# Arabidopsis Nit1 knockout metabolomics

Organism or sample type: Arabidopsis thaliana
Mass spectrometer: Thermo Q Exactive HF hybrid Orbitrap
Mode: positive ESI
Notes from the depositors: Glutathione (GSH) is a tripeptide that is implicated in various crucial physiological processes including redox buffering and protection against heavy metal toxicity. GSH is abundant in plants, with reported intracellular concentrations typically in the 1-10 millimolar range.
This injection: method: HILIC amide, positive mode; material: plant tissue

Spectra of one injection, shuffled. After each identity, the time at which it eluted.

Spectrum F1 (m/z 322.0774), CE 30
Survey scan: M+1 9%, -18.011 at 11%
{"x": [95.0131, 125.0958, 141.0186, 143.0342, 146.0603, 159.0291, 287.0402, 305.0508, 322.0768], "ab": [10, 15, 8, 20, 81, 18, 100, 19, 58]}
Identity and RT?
The ion is C11H16NO10+. It comes off at 164 s.
Assigned peaks: 322.0768 = precursor; 305.0508 = C11H13O10+ (loss of NH3); 287.0402 = C11H11O9+ (loss of H2O + NH3); 159.0291 = C6H7O5+ (loss of C5H9NO5); 143.0342 = C6H7O4+ (loss of C5H9NO6); 141.0186 = C6H5O4+ (loss of C5H11NO6); 125.0958 = C8H13O+ (loss of C3H3NO9); 95.0131 = C5H3O2+

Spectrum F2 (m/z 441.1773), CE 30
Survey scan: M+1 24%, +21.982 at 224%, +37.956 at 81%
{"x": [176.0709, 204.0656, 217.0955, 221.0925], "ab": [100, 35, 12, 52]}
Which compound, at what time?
The ion is C22H25N4O6+. It comes off at 90 s.
Assigned peaks: 221.0925 = C11H13N2O3+; 204.0656 = C11H10NO3+; 176.0709 = C10H10NO2+

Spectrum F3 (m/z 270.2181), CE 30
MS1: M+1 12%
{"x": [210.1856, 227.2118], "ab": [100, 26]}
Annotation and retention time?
Ion C14H28N3O2+, likely [M+H]+ of C14H27N3O2; structure open. It comes off at 111 s.
Assigned peaks: 227.2118 = C13H27N2O+ (loss of HNCO); 210.1856 = C13H24NO+ (loss of CH4N2O)

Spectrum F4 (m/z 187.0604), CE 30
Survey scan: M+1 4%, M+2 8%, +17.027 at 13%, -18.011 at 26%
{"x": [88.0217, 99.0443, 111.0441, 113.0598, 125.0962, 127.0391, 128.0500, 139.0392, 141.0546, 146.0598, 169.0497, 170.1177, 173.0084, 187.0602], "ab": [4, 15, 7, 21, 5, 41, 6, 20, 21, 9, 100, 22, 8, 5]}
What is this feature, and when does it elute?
Ion C8H11O5+, likely [M+H]+ of C8H10O5; structure open. It comes off at 120 s.
Assigned peaks: 187.0602 = precursor; 169.0497 = C8H9O4+ (loss of H2O); 141.0546 = C7H9O3+ (loss of CH2O2); 139.0392 = C7H7O3+ (loss of CH4O2); 127.0391 = C6H7O3+ (loss of C2H4O2); 113.0598 = C6H9O2+ (loss of C2H2O3); 111.0441 = C6H7O2+ (loss of C2H4O3); 99.0443 = C5H7O2+ (loss of C3H4O3)

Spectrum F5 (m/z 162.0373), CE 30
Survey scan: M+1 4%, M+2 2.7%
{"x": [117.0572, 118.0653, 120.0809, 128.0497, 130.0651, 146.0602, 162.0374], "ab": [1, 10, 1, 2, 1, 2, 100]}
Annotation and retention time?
The ion is C9H8NS+. It comes off at 144 s.
Assigned peaks: 162.0374 = precursor; 130.0651 = C9H8N+ (loss of S); 128.0497 = C9H6N+ (loss of H2S); 118.0653 = C8H8N+ (loss of CS)

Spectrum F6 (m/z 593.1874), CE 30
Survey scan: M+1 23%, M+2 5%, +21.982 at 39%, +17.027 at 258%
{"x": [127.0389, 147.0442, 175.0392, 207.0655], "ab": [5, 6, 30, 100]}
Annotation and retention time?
The ion is C28H33O14+. It comes off at 86 s.
Assigned peaks: 207.0655 = C11H11O4+; 175.0392 = C10H7O3+; 147.0442 = C9H7O2+; 127.0389 = C6H7O3+

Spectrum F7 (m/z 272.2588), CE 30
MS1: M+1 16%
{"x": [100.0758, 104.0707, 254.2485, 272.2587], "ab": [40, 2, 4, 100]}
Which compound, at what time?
Ion C16H34NO2+, likely [M+H]+ of C16H33NO2; structure open. It comes off at 96 s.
Possible structures for C16H33NO2 [M+H]+ (probability): 4-dodecyl-4-oxidomorpholin-4-ium, CCCCCCCCCCCC[N+]1([O-])CCOCC1: 0.23; something else: 0.77
Assigned peaks: 272.2587 = precursor; 254.2485 = C16H32NO+ (loss of H2O); 104.0707 = C4H10NO2+ (loss of C12H24); 100.0758 = C5H10NO+ (loss of C11H24O)

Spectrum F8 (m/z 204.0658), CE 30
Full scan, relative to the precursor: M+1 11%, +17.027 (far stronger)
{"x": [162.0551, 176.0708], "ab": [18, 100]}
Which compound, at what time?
The ion is C11H10NO3+. It comes off at 91 s.
Assigned peaks: 176.0708 = C10H10NO2+ (loss of CO); 162.0551 = C9H8NO2+ (loss of C2H2O)

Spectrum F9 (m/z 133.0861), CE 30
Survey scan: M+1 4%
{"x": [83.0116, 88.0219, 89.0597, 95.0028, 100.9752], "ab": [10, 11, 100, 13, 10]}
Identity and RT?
The ion is C6H13O3+. Possibly formed in the source. It comes off at 89 s.
Assigned peaks: 89.0597 = C4H9O2+ (loss of C2H4O)

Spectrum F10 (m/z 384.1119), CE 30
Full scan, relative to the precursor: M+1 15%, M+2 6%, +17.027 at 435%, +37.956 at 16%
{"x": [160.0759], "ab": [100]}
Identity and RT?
Ion C17H22NO7S+, likely [M+H]+ of C17H21NO7S; structure open. It comes off at 143 s.
Assigned peaks: 160.0759 = C10H10NO+

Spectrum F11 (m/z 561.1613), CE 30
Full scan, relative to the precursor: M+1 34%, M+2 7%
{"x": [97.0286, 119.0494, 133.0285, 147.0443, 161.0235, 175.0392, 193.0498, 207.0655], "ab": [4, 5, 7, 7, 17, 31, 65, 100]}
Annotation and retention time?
The ion is C27H29O13+. It comes off at 136 s.
Assigned peaks: 207.0655 = C11H11O4+; 193.0498 = C10H9O4+; 175.0392 = C10H7O3+; 161.0235 = C9H5O3+; 147.0443 = C9H7O2+; 133.0285 = C8H5O2+; 119.0494 = C8H7O+; 97.0286 = C5H5O2+

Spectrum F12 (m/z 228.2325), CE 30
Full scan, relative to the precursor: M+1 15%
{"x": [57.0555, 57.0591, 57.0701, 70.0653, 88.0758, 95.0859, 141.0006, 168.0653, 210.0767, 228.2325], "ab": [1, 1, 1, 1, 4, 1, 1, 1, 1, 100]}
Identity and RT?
Ion C14H30NO+, likely [M+H]+ of C14H29NO; structure open. It comes off at 105 s.
Possible structures for C14H29NO [M+H]+ (probability): Tetradecanamide, CCCCCCCCCCCCCC(N)=O: 0.25; NN-Dimethyllauramide, CCCCCCCCCCCC(=O)N(C)C: 0.07; 4-decylmorpholine, CCCCCCCCCCN1CCOCC1: 0.04; something else: 0.64
Assigned peaks: 228.2325 = precursor; 95.0859 = C7H11+ (loss of C7H19NO); 88.0758 = C4H10NO+ (loss of C10H20); 70.0653 = C4H8N+ (loss of C10H22O); 57.0701 = C4H9+ (loss of C10H21NO)

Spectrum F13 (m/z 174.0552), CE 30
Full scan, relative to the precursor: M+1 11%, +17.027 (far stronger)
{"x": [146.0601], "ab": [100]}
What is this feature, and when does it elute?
The ion is C10H8NO2+. It comes off at 89 s.
Possible structures (probability): (2-oxo-2,3-dihydro-1H-indol-3-yl)acetic acid, O=C(O)CC1C(O)=Nc2ccccc21 as [M+H-H2O]+: 0.26; N-Phenylmaleimide, O=C1C=CC(=O)N1c1ccccc1 as [M+H]+: 0.04; something else: 0.70
Assigned peaks: 146.0601 = C9H8NO+ (loss of CO)

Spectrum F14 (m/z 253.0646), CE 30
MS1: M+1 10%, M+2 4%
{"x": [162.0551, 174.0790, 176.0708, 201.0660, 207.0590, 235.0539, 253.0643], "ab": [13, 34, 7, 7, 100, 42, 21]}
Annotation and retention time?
Ion C11H13N2O3S+, likely [M+H]+ of C11H12N2O3S; structure open. It comes off at 119 s.
Assigned peaks: 253.0643 = precursor; 235.0539 = C11H11N2O2S+ (loss of H2O); 207.0590 = C10H11N2OS+ (loss of CH2O2); 201.0660 = C11H9N2O2+ (loss of H4OS); 176.0708 = C10H10NO2+ (loss of CH3NOS); 174.0790 = C10H10N2O+•; 162.0551 = C9H8NO2+ (loss of C2H5NOS)

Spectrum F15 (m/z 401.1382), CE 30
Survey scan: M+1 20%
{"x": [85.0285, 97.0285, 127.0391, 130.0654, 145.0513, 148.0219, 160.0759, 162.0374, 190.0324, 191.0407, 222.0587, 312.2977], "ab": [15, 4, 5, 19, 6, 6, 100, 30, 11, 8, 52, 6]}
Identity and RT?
Ion C17H25N2O7S+, likely [M+NH4]+ of C17H21NO7S; structure open. Likely class: Indoles and derivatives. It comes off at 107 s.
Possible structures for C17H21NO7S [M+NH4]+ (probability): COn1cc(CC(=O)SC2OC(CO)C(O)C(O)C2O)c2ccccc21 (in silico): 0.16; something else: 0.84
Assigned peaks: 222.0587 = C11H12NO2S+ (loss of C6H13NO5); 190.0324 = C10H8NOS+; 162.0374 = C9H8NS+; 160.0759 = C10H10NO+; 148.0219 = C8H6NS+; 130.0654 = C9H8N+; 127.0391 = C6H7O3+; 97.0285 = C5H5O2+; 85.0285 = C4H5O2+

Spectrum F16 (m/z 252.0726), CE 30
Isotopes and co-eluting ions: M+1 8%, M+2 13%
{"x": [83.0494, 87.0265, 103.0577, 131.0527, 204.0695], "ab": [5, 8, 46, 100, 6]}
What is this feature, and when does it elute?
The ion is C9H18NO3S2+. Likely class: Carboxylic acids and derivatives. It comes off at 137 s.
Assigned peaks: 204.0695 = C8H14NO3S+ (loss of CH4S); 131.0527 = C6H11OS+ (loss of C3H7NO2S); 103.0577 = C5H11S+ (loss of C4H7NO3S); 87.0265 = C4H7S+ (loss of C5H11NO3S); 83.0494 = C5H7O+ (loss of C4H11NO2S2)

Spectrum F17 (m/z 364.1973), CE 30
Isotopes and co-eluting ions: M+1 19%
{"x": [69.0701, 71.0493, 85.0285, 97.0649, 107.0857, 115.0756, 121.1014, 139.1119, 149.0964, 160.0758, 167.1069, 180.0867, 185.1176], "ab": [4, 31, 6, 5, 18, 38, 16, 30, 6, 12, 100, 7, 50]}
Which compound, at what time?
Ion C16H30NO8+, likely [M+NH4]+ of C16H26O8; structure open. It comes off at 128 s.
Assigned peaks: 185.1176 = C10H17O3+ (loss of C6H13NO5); 180.0867 = C6H14NO5+ (loss of C10H16O3); 167.1069 = C10H15O2+ (loss of C6H15NO6); 160.0758 = C10H10NO+; 149.0964 = C10H13O+; 139.1119 = C9H15O+; 121.1014 = C9H13+; 115.0756 = C6H11O2+; 107.0857 = C8H11+; 97.0649 = C6H9O+; 85.0285 = C4H5O2+; 71.0493 = C4H7O+; 69.0701 = C5H9+

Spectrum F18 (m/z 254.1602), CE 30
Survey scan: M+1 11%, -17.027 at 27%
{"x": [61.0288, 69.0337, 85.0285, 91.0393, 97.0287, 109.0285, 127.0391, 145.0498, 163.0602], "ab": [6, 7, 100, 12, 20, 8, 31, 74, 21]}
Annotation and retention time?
Ion C10H24NO6+, likely [M+NH4]+ of C10H20O6; structure open. It comes off at 161 s.
Possible structures for C10H20O6 [M+NH4]+ (probability): Butyl-a-glucopyranoside, CCCCOC1OC(CO)C(O)C(O)C1O: 0.29; 2-butan-2-yloxy-6-(hydroxymethyl)oxane-3,4,5-triol, CCC(C)OC1OC(CO)C(O)C(O)C1O: 0.09; 2-(hydroxymethyl)-6-(2-methylpropoxy)oxane-3,4,5-triol, CC(C)COC1OC(CO)C(O)C(O)C1O: 0.07; n-butyl-beta-d-fructopyranoside, CCCCOC1(CO)OCC(O)C(O)C1O: 0.03; something else: 0.52
Assigned peaks: 127.0391 = C6H7O3+ (loss of C4H17NO3); 109.0285 = C6H5O2+ (loss of C4H19NO4); 97.0287 = C5H5O2+ (loss of C5H19NO4); 91.0393 = C3H7O3+ (loss of C7H17NO3); 85.0285 = C4H5O2+ (loss of C6H19NO4); 69.0337 = C4H5O+ (loss of C6H19NO5); 61.0288 = C2H5O2+ (loss of C8H19NO4)

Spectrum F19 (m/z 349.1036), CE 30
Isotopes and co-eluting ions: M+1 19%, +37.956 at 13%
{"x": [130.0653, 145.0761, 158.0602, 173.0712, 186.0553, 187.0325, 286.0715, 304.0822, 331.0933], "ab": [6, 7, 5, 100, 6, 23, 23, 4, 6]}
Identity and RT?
Ion formula probably C16H17N2O7+. It comes off at 98 s.
Assigned peaks: 331.0933 = C16H15N2O6+ (loss of H2O); 304.0822 = C15H14NO6+ (loss of CH3NO); 286.0715 = C15H12NO5+ (loss of CH5NO2); 186.0553 = C11H8NO2+ (loss of C5H9NO5); 173.0712 = C10H9N2O+ (loss of C6H8O6); 158.0602 = C10H8NO+ (loss of C6H9NO6); 145.0761 = C9H9N2+; 130.0653 = C9H8N+

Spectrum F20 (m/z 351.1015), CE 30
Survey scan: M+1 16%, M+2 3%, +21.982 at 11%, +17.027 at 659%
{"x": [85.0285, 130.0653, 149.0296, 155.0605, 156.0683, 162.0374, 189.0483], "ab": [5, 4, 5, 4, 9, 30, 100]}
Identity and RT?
Ion C16H19N2O5S+, likely [M+H]+ of C16H18N2O5S; structure open. It comes off at 144 s.
Assigned peaks: 189.0483 = C10H9N2S+ (loss of C6H10O5); 162.0374 = C9H8NS+ (loss of C7H11NO5); 155.0605 = C10H7N2+ (loss of C6H12O5S); 130.0653 = C9H8N+; 85.0285 = C4H5O2+

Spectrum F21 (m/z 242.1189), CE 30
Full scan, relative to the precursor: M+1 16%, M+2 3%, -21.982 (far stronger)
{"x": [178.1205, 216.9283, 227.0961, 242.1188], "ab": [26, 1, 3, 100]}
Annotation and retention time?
The ion is C10H21NNaO2S+. This ion alone may not settle the call. It comes off at 95 s.
Assigned peaks: 242.1188 = precursor; 178.1205 = C9H17NNaO+ (loss of CH4OS)
